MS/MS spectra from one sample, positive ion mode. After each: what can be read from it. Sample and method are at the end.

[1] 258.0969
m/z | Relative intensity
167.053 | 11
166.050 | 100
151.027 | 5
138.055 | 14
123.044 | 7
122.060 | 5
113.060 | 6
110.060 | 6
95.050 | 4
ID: C11H16NO6+; most likely C11H15NO6 as [M+H]+. No structure assigned. Estimated probability 0.95. RT 99 s.
Assigned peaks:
110.060: C6H8NO+
113.060: C6H9O2+
122.060: C7H8NO+
123.044: C7H7O2+
138.055: C7H8NO2+
166.050: C8H8NO3+

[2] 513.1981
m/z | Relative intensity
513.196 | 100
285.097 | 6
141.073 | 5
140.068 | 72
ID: Not annotated. RT 104 s.

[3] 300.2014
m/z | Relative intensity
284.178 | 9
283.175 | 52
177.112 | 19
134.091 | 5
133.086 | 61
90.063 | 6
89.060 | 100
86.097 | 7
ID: C12H26O7, seen as [M+NH4]+; assigned to Hexaethylene glycol, OCCOCCOCCOCCOCCOCCO. Class: Organooxygen compounds. Estimated probability 0.93. RT 92 s.
Structure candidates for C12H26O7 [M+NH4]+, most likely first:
Hexaethylene glycol, OCCOCCOCCOCCOCCOCCO 0.93
something else 0.07
Assigned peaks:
89.060: C4H9O2+ (piece *CCOCCO)
133.086: C6H13O3+ (piece *CCOCCOCCO)
283.175: C12H27O7+

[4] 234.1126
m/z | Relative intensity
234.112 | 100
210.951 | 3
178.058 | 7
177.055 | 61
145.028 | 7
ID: Ion formula C13H16NO3+; adduct and structure open. Estimated probability 0.99. RT 100 s.
Assigned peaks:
145.028: C9H5O2+
177.055: C10H9O3+
234.112: C13H16NO3+ (precursor)

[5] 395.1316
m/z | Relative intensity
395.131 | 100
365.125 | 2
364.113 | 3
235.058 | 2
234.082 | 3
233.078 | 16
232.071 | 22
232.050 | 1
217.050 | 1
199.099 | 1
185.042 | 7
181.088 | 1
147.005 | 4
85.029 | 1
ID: Putatively Syringin (C17H24O9, [M+Na]+): COc1cc(C=CCO)cc(OC)c1OC1OC(CO)C(O)C(O)C1O A positional isomer or stereoisomer could give the same spectrum. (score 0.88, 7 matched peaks). RT 103 s.
Assigned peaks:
185.042: C6H10NaO5+
217.050: C12H9O4+
232.071: C11H13NaO4+•
233.078: C11H14NaO4+
364.113: C16H21NaO8+•
395.131: C17H24NaO9+ (precursor)

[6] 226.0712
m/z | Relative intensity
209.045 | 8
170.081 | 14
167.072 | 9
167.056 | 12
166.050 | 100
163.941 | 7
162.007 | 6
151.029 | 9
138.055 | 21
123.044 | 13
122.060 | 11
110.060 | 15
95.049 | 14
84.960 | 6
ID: C10H12NO5+; most likely C10H11NO5 as [M+H]+. No structure assigned. Estimated probability 0.96. RT 98 s.
Assigned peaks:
95.049: C6H7O+
110.060: C6H8NO+
122.060: C7H8NO+
123.044: C7H7O2+
138.055: C7H8NO2+
166.050: C8H8NO3+
170.081: C8H12NO3+
209.045: C10H9O5+

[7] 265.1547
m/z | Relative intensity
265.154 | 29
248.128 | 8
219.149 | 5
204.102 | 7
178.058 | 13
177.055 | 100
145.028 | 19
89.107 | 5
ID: Feruloylputrescine, C14H20N2O3, [M+H]+, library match (level 2). SMILES N(CCCCN)C(=O)C=Cc1ccc(O)c(OC)c1. (Phenylpropanoids and polyketides / Cinnamic acids and derivatives). RT 100 s.
Assigned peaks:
89.107: C4H13N2+ (piece *NCCCCN)
145.028: C9H5O2+
177.055: C10H9O3+ feruloyl acylium
248.128: C14H18NO3+
265.154: C14H21N2O3+ (precursor)

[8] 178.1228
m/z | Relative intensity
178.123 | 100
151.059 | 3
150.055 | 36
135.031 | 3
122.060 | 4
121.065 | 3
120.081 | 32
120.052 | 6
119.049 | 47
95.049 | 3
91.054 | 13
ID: Ion formula C11H16NO+; adduct and structure open. Estimated probability 0.96. RT 89 s.
Structure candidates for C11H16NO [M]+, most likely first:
[(E)-2-(4-hydroxyphenyl)ethenyl]-trimethylazanium, C[N+](C)(C)C=Cc1ccc(O)cc1 0.30
something else 0.70
Assigned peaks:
91.054: C7H7+
95.049: C6H7O+
119.049: C8H7O+
120.081: C8H10N+
121.065: C8H9O+
122.060: C7H8NO+
178.123: C11H16NO+ (precursor)

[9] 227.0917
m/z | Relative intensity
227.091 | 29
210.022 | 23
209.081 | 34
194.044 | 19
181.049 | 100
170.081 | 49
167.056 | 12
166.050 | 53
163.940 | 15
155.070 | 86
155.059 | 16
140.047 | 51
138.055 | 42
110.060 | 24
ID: C11H15O5+; most likely C11H14O5 as [M+H]+. No structure assigned. Estimated probability 0.91. RT 110 s.
Structure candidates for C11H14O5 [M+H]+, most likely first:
COc1cc(C(=O)CCO)cc(OC)c1O 0.15
something else 0.85
Assigned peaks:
140.047: C7H8O3+•
155.070: C8H11O3+
181.049: C9H9O4+
209.081: C11H13O4+
227.091: C11H15O5+ (precursor)

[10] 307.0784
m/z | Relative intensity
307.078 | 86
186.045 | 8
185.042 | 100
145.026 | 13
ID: C13H16NaO7+; most likely C13H16O7 as [M+Na]+. No structure assigned. Class: Organooxygen compounds. Estimated probability 0.97. RT 106 s.
Structure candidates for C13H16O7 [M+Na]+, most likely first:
Benzoyl-beta-D-glucoside, O=C(OC1OC(CO)C(O)C(O)C1O)c1ccccc1 0.28
Helicin, O=Cc1ccccc1OC1OC(CO)C(O)C(O)C1O 0.21
Helicid, O=Cc1ccc(OC2OC(CO)C(O)C(O)C2O)cc1 0.04
something else 0.47
Assigned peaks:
145.026: C7H6NaO2+
185.042: C6H10NaO5+
307.078: C13H16NaO7+ (precursor)

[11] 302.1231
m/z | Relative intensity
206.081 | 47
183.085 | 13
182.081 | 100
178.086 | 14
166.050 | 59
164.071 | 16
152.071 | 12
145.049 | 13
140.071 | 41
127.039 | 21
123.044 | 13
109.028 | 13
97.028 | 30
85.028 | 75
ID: C13H20NO7+; most likely C13H19NO7 as [M+H]+. No structure assigned. Estimated probability 0.95. RT 101 s.
Structure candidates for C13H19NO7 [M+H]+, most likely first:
CCC1=C(C)C(=O)N(C2OC(CO)C(O)C(O)C2O)C1=O 0.35
something else 0.65
Assigned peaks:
85.028: C4H5O2+
97.028: C5H5O2+
109.028: C6H5O2+
123.044: C7H7O2+
127.039: C6H7O3+
140.071: C7H10NO2+
145.049: C6H9O4+
152.071: C8H10NO2+
164.071: C9H10NO2+
166.050: C8H8NO3+
178.086: C10H12NO2+
182.081: C9H12NO3+
206.081: C11H12NO3+

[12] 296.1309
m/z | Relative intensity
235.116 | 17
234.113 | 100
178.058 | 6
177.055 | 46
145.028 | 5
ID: C15H22NO3S+; most likely C15H22NO3S as [M]+. No structure assigned. Estimated probability 0.97. RT 98 s.
Structure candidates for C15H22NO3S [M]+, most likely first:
COc1cc(C=CC(=O)NCCC[S+](C)C)ccc1O (in silico) 0.23
something else 0.77
Assigned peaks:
145.028: C9H5O2+
177.055: C10H9O3+
234.113: C13H16NO3+

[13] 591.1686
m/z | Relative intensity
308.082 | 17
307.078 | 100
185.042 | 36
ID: Ion formula C26H32NaO14+; adduct and structure open. Estimated probability 0.96. RT 107 s.
Assigned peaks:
185.042: C6H10NaO5+
307.078: C13H16NaO7+

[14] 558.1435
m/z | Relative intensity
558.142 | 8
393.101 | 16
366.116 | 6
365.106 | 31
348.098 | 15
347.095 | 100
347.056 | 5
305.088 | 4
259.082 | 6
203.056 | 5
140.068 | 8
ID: C21H29NNaO15+; most likely C21H29NO15 as [M+Na]+. No structure assigned. Estimated probability 0.95. RT 109 s.
Structure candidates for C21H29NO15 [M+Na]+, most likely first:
COc1ccc2c(c1)OC(OC1OC(COC3OC(CO)C(O)C(O)C3O)C(O)C(O)C1O)C(=O)N2O (in silico) 0.07
COc1ccc2c(c1)OC(OC1OC(CO)C(OC3OC(CO)C(O)C(O)C3O)C(O)C1O)C(=O)N2O (in silico) 0.05
something else 0.88
Assigned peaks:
140.068: C5H11NNaO2+
203.056: C8H11O6+
259.082: C11H15O7+
305.088: C12H17O9+
347.095: C12H20NaO10+
366.116: C15H21NNaO8+
558.142: C21H29NNaO15+ (precursor)

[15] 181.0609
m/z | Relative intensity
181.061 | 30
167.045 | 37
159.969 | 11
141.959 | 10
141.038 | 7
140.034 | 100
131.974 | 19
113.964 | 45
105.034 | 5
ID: Ion formula C8H9N2O3+; adduct and structure open. Class: Pyridines and derivatives. Estimated probability 0.98. RT 109 s.
Assigned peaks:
105.034: C7H5O+
140.034: C6H6NO3+
167.045: C7H7N2O3+
181.061: C8H9N2O3+ (precursor)

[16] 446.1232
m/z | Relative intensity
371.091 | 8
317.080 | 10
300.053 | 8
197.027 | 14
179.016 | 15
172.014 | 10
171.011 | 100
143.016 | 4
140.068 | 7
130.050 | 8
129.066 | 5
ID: C17H24N3O9S+; most likely C17H23N3O9S as [M+H]+. No structure assigned. Class: Carboxylic acids and derivatives. Estimated probability 0.99. RT 88 s.
Structure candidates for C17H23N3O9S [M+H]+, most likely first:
COc1cc(O)cc(SCC(NC(=O)CCC(N)C(=O)O)C(=O)NCC(=O)O)c1O 0.07
Cc1c(O)cc(O)c(O)c1SCC(NC(=O)CCC(N)C(=O)O)C(=O)NCC(=O)O (in silico) 0.04
Cc1cc(O)c(O)c(O)c1SCC(NC(=O)CCC(N)C(=O)O)C(=O)NCC(=O)O (in silico) 0.04
Cc1c(SCC(NC(=O)CCC(N)C(=O)O)C(=O)NCC(=O)O)cc(O)c(O)c1O (in silico) 0.03
something else 0.82
Assigned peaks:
129.066: C5H9N2O2+
130.050: C5H8NO3+
143.016: C6H7O2S+
171.011: C7H7O3S+
179.016: C9H7O2S+
197.027: C9H9O3S+
300.053: C12H14NO6S+
317.080: C12H17N2O6S+
371.091: C15H19N2O7S+

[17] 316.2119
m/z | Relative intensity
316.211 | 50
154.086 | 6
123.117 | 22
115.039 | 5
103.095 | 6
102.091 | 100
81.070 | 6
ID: C16H30NO5+; most likely C16H29NO5 as [M+H]+. No structure assigned. Class: Fatty Acyls. Estimated probability 0.91. RT 105 s.
Structure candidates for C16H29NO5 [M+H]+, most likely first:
COC(=O)CCC(=O)OCCN1C(C)(C)CC(O)CC1(C)C 0.11
CC1(C)CC(OC(=O)CCCC(=O)O)CC(C)(C)N1CCO (in silico) 0.03
COC(=O)CCC(=O)OC1CC(C)(C)N(CCO)C(C)(C)C1 (in silico) 0.03
something else 0.83
Assigned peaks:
81.070: C6H9+
102.091: C5H12NO+
115.039: C5H7O3+
123.117: C9H15+
154.086: C8H12NO2+
316.211: C16H30NO5+ (precursor)

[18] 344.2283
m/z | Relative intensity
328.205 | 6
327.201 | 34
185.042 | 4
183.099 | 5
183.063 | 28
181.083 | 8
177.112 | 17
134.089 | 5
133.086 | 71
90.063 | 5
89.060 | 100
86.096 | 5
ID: C14H30O8, seen as [M+NH4]+; assigned to heptaethylene glycol, OCCOCCOCCOCCOCCOCCOCCO. Class: Organooxygen compounds. Estimated probability 0.94. RT 106 s.
Structure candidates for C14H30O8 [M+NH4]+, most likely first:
heptaethylene glycol, OCCOCCOCCOCCOCCOCCOCCO 0.94
something else 0.06
Assigned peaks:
89.060: C4H9O2+ (piece *CCOCCO)
133.086: C6H13O3+ (piece *CCOCCOCCO)
177.112: C8H17O4+ (piece *CCOCCOCCOCCO)
327.201: C14H31O8+

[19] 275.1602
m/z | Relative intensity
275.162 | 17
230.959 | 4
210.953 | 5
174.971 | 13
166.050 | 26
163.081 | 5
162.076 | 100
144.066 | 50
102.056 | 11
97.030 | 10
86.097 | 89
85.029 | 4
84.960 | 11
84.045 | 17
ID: C12H23N2O5+; most likely C12H22N2O5 as [M+H]+. No structure assigned. Class: Carboxylic acids and derivatives. Estimated probability 0.99. RT 89 s.
Structure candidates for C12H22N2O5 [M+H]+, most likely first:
COC(=O)C(CCC(=O)O)NC(=O)C(N)CC(C)C (in silico) 0.09
CCC(C)C(N)C(=O)NC(CCC(=O)O)C(=O)OC (in silico) 0.03
something else 0.88
Assigned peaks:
84.045: C4H6NO+
85.029: C4H5O2+
86.097: C5H12N+
102.056: C4H8NO2+
144.066: C6H10NO3+
162.076: C6H12NO4+
275.162: C12H23N2O5+ (precursor)

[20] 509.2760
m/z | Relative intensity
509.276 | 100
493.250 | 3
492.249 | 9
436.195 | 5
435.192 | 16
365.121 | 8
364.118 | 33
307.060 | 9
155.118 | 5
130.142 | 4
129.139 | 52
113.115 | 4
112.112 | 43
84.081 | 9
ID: C28H37N4O5+; most likely C28H36N4O5 as [M+H]+. No structure assigned. Estimated probability 0.97. RT 101 s.
Assigned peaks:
84.081: C5H10N+
112.112: C7H14N+
129.139: C7H17N2+
155.118: C8H15N2O+
307.060: C18H11O5+
364.118: C21H18NO5+
435.192: C25H27N2O5+
492.249: C28H34N3O5+
509.276: C28H37N4O5+ (precursor)

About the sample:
Organism: Zea mays with Bacillus subtilis
MS platform: Q-Exactive
Preparation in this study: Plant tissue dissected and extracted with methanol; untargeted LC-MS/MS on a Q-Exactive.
Sample metadata: treatment: Bacillus subtilis inoculation; material: corn plant tissue; extract: methanol
Project: Corn-Bacillus Interaction V
Keywords: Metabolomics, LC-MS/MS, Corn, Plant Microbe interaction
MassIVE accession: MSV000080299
